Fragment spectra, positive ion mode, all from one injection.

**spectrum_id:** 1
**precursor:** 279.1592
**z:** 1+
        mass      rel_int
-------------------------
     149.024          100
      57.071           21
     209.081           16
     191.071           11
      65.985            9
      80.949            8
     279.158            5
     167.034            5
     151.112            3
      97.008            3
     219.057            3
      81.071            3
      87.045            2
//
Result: C16H23O4+; most likely C16H22O4 as [M+H]+. No structure assigned. Class: Benzene and substituted derivatives. Estimated probability 0.95. Elutes at 1.1 min. CE 27.5.
Structure candidates for C16H22O4 [M+H]+, most likely first: 2-O-pentan-2-yl 1-O-propyl benzene-1,2-dicarboxylate, CCCOC(=O)c1ccccc1C(=O)OC(C)CCC, p=0.06; Dibutyl phthalate, CCCCOC(=O)c1ccccc1C(=O)OCCCC, p=0.04; Diisobutyl phthalate, CC(C)COC(=O)c1ccccc1C(=O)OCC(C)C, p=0.03; something else, p=0.87
Peak assignments: 57.071 = C4H9+; 149.024 = C8H5O3+; 167.034 = C8H7O4+; 191.071 = C11H11O3+ (C5H12O lost); 209.081 = C11H13O4+ (C5H10 lost); 279.158 = precursor

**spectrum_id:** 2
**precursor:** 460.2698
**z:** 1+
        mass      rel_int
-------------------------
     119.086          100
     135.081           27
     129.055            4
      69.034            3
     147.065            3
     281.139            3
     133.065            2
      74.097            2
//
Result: Level 4: C26H38NO6+. Elutes at 1.2 min. CE 27.5.
Peak assignments: 119.086 = C9H11+; 135.081 = C9H11O+

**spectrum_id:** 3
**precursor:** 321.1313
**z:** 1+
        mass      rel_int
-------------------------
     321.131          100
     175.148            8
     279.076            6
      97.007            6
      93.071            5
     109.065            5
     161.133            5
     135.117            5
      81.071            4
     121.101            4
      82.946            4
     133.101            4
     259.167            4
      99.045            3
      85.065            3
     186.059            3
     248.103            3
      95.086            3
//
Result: C15H22NaO6+; most likely C15H22O6 as [M+Na]+. No structure assigned. Another ion of the same compound would help confirm this. Estimated probability 0.92. Elutes at 1.0 min. CE 27.5.
Peak assignments: 81.071 = C6H9+; 85.065 = C5H9O+; 93.071 = C7H9+; 95.086 = C7H11+; 99.045 = C5H7O2+; 109.065 = C7H9O+; 121.101 = C9H13+; 133.101 = C10H13+; 135.117 = C10H15+; 161.133 = C12H17+; 175.148 = C13H19+; 248.103 = C12H17NaO4+•; 321.131 = precursor

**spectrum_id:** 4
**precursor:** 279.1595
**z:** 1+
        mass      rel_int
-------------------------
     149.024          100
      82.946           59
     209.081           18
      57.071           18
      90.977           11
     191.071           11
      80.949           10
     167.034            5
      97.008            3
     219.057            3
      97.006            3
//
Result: Composition C16H23O4+; not identified further. Class: Benzene and substituted derivatives. Estimated probability 0.97. Elutes at 0.7 min. CE 27.5.
Structure candidates for C16H22O4 [M+H]+, most likely first: Diisobutyl phthalate, CC(C)COC(=O)c1ccccc1C(=O)OCC(C)C, p=0.16; O=C1CCC2(CC1)OOC1(O2)C2CC3CC(C2)CC1C3, p=0.03; something else, p=0.81
Peak assignments: 57.071 = C4H9+; 149.024 = C8H5O3+; 167.034 = C8H7O4+; 191.071 = C11H11O3+ (C5H12O lost); 209.081 = C11H13O4+ (C5H10 lost)

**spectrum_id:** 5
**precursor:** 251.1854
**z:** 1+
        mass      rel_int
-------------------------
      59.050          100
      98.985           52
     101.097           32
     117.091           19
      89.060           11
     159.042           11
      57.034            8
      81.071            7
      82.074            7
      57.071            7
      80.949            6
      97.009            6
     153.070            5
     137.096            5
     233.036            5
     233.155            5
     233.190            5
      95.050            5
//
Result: C12H27O5+; most likely C12H26O5 as [M+H]+. No structure assigned. Class: Organooxygen compounds. Estimated probability 0.96. Elutes at 1.2 min. CE 27.5.
Structure candidates for C12H26O5 [M+H]+, most likely first: Tetrapropylene glycol, CC(O)COC(C)COC(C)COC(C)CO, p=0.31; 1-[2-[2-(2-hydroxypropoxy)propoxy]propoxy]propan-2-ol, CC(O)COCC(C)OCC(C)OCC(C)O, p=0.06; 3-[3-[3-(3-hydroxypropoxy)propoxy]propoxy]propan-1-ol, OCCCOCCCOCCCOCCCO, p=0.05; CC(O)COC(C)COCC(C)OCC(C)O, p=0.03; something else, p=0.55
Peak assignments: 57.034 = C3H5O+; 57.071 = C4H9+; 59.050 = C3H7O+; 81.071 = C6H9+; 89.060 = C4H9O2+; 95.050 = C6H7O+; 101.097 = C6H13O+; 117.091 = C6H13O2+; 137.096 = C9H13O+

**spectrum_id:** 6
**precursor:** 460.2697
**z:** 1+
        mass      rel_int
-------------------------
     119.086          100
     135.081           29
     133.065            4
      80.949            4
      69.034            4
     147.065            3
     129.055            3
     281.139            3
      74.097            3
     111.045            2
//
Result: The ion is best explained as C26H38NO6+. Elutes at 1.4 min. CE 27.5.
Peak assignments: 119.086 = C9H11+; 133.065 = C9H9O+; 135.081 = C9H11O+

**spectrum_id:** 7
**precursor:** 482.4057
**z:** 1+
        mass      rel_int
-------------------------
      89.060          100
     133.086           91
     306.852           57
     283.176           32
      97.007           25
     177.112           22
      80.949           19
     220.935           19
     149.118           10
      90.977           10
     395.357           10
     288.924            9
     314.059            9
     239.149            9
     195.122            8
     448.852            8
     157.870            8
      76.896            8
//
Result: C25H56NO7+; most likely C25H52O7 as [M+NH4]+. No structure assigned. Class: Organooxygen compounds. Estimated probability 0.95. Elutes at 1.3 min. CE 27.5.
Structure candidates for C25H52O7 [M+NH4]+, most likely first: CCCCCCCCCCCCCOCCOCCOCCOCCOCCOCCO, p=0.29; CC(C)CCCCCCCCCCOCCOCCOCCOCCOCCOCCO, p=0.04; CCCCCCCCCCCC(C)OCCOCCOCCOCCOCCOCCO (in silico), p=0.04; something else, p=0.63
Peak assignments: 149.118 = C7H17O3+; 195.122 = C8H19O5+; 239.149 = C10H23O6+; 283.176 = C12H27O7+

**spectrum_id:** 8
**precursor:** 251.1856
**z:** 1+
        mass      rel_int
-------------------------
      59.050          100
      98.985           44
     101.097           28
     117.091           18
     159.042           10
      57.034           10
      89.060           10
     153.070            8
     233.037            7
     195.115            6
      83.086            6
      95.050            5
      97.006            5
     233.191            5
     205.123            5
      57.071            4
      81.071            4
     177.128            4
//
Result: C12H27O5+; most likely C12H26O5 as [M+H]+. No structure assigned. Class: Organooxygen compounds. Estimated probability 0.98. Elutes at 0.6 min. CE 27.5.
Structure candidates for C12H26O5 [M+H]+, most likely first: Tetrapropylene glycol, CC(O)COC(C)COC(C)COC(C)CO, p=0.31; 1-[2-[2-(2-hydroxypropoxy)propoxy]propoxy]propan-2-ol, CC(O)COCC(C)OCC(C)OCC(C)O, p=0.06; 3-[3-[3-(3-hydroxypropoxy)propoxy]propoxy]propan-1-ol, OCCCOCCCOCCCOCCCO, p=0.05; CC(O)COC(C)COCC(C)OCC(C)O, p=0.03; something else, p=0.55
Peak assignments: 57.034 = C3H5O+; 57.071 = C4H9+; 59.050 = C3H7O+; 83.086 = C6H11+; 89.060 = C4H9O2+; 95.050 = C6H7O+; 101.097 = C6H13O+; 117.091 = C6H13O2+

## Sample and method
Species: Homo sapiens
Acquired on: Thermo Q Exactive Orbitrap
Strain: TERT-hWA
Time: day 0
Extract: ACN phase
Method: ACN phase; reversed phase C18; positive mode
Treatment: adipogenic differentiation cocktail
Material: Adipocyte spheroids
Title: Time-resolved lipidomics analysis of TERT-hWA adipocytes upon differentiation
